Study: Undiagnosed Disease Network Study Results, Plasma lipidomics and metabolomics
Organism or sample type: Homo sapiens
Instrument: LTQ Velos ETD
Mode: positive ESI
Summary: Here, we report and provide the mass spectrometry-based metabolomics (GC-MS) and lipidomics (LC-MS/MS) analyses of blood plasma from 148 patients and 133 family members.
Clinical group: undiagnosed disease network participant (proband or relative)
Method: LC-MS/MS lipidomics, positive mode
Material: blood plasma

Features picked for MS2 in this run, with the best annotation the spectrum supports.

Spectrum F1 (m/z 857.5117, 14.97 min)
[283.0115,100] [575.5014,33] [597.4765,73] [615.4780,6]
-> C43H79NaO13P+; most likely C43H79O13P as [M+Na]+. No structure assigned. Class: Glycerophospholipids. (p = 0.94)

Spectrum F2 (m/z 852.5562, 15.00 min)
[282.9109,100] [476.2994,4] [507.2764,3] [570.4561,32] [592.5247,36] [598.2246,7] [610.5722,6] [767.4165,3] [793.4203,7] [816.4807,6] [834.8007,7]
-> Lipid PI 34:2 (C43H79O13P, [M+NH4]+); chains and positions are not fixed. Another ion of the same compound would help confirm this. (p = 0.92)

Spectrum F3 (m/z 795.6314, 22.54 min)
[146.9815,12] [C2H5NaO4P+] [612.5673,100] [736.5605,48] [C41H80NNaO6P+ (C3H9N lost)] [795.6348,4] [C44H89N2NaO6P+ (precursor)]
-> C44H89N2NaO6P+; most likely C44H89N2O6P as [M+Na]+. No structure assigned. (p = 0.94)

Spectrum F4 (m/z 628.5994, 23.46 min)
[250.2524,11] [C17H32N+] [252.2679,10] [C17H34N+] [262.2524,100] [C18H32N+] [264.2679,79] [C18H34N+] [280.2629,19] [C18H34NO+] [282.2784,15] [C18H36NO+] [610.5906,4] [C42H76NO+ (H2O lost)] [628.5997,6] [C42H78NO2+ (precursor)]
-> Lipid: Cer 42:3;O2 (C42H79NO3, [M+H-H2O]+). Only the total of carbons and double bonds is known.

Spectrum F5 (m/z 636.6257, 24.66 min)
[96.1074,5] [123.8658,6] [140.1032,5] [147.8695,6] [155.1448,6] [162.9800,5] [237.7944,5] [245.1655,6] [250.2509,13] [252.2686,14] [C17H34N+] [264.2686,100] [C18H34N+] [272.9750,6] [282.2787,30] [C18H36NO+] [300.2888,26] [C18H38NO2+] [305.7682,6] [395.3137,6] [547.1591,7] [618.6136,12] [636.6248,36] [C41H82NO3+ (precursor)]
-> [M+H]+ of Cer 18:1;O2/23:0, C41H81NO3 (rule-based lipid annotation).

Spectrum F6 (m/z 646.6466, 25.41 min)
[252.2682,12] [C17H34N+] [264.2682,100] [C18H34N+] [266.2837,8] [C18H36N+] [278.2836,63] [C19H36N+] [282.2785,19] [C18H36NO+] [292.2993,12] [C20H38N+] [296.2942,12] [C19H38NO+] [628.6379,3] [646.6494,3] [C43H84NO2+ (precursor)]
-> Cer 43:1;O2, C43H85NO3, [M+H-H2O]+; ceramide by its class-specific fragments.

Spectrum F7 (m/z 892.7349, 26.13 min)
[293.2300,4] [311.2712,9] [C23H35+] [317.2292,13] [545.4692,4] [547.4738,100] [C38H61NO+•] [571.4574,15] [C36H61NO4+•] [573.4860,31] [C37H65O4+] [593.4658,4] [595.4659,13] [597.4734,11] [C38H63NO4+•] [599.5846,4] [619.5175,6] [621.5732,11] [635.5257,4] [647.5041,12] [C43H67O4+] [857.7147,5] [875.7053,58]
-> Ion formula C57H98NO6+; adduct and structure open. Class: Glycerolipids. (p = 0.97)

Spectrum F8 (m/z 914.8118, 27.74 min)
[95.0850,28] [C7H11+] [97.1007,12] [C7H13+] [107.0852,7] [C8H11+] [109.1008,21] [C8H13+] [111.1163,7] [C8H15+] [121.1007,19] [C9H13+] [123.1164,13] [C9H15+] [135.1166,17] [C10H15+] [149.1321,10] [C11H17+] [263.2363,14] [C18H31O+] [265.2519,16] [C18H33O+] [279.2674,10] [C19H35O+] [339.2879,7] [C21H39O3+] [589.5165,13] [C38H69O4+] [591.5330,16] [C38H71O4+] [601.5176,61] [C39H69O4+] [603.5328,16] [C39H71O4+] [615.5328,100] [C40H71O4+] [617.5485,81] [C40H73O4+] [627.5333,17] [C41H71O4+] [629.5488,9] [C41H73O4+] [632.6313,8] [C42H82NO2+]
-> Lipid: TG 55:4 (C58H104O6, [M+NH4]+).

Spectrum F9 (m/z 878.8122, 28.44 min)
[577.5298,87] [578.6796,4] [579.5355,99] [C37H71O4+] [605.5477,100] [C39H73O4+] [861.7454,9]
-> C55H108NO6+; most likely C55H104O6 as [M+NH4]+. No structure assigned. Class: Glycerolipids. (p = 1.00)

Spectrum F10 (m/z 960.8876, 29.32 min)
[95.0851,35] [C7H11+] [97.1008,23] [C7H13+] [109.1009,26] [C8H13+] [123.1166,17] [C9H15+] [226.9857,15] [237.0063,22] [239.0222,23] [255.0168,21] [263.2367,16] [C18H31O+] [265.2519,15] [C18H33O+] [421.2246,39] [439.2353,48] [491.3032,17] [575.5020,79] [C37H67O4+] [603.5339,65] [C39H71O4+] [655.4971,19] [659.5969,28] [C43H79O4+] [661.6111,93] [C43H81O4+] [663.6271,100] [C43H83O4+] [673.5058,38] [687.6274,80] [C45H83O4+] [691.5162,31]
-> Ion formula C61H118NO6+; adduct and structure open. Class: Glycerolipids. (p = 0.95)
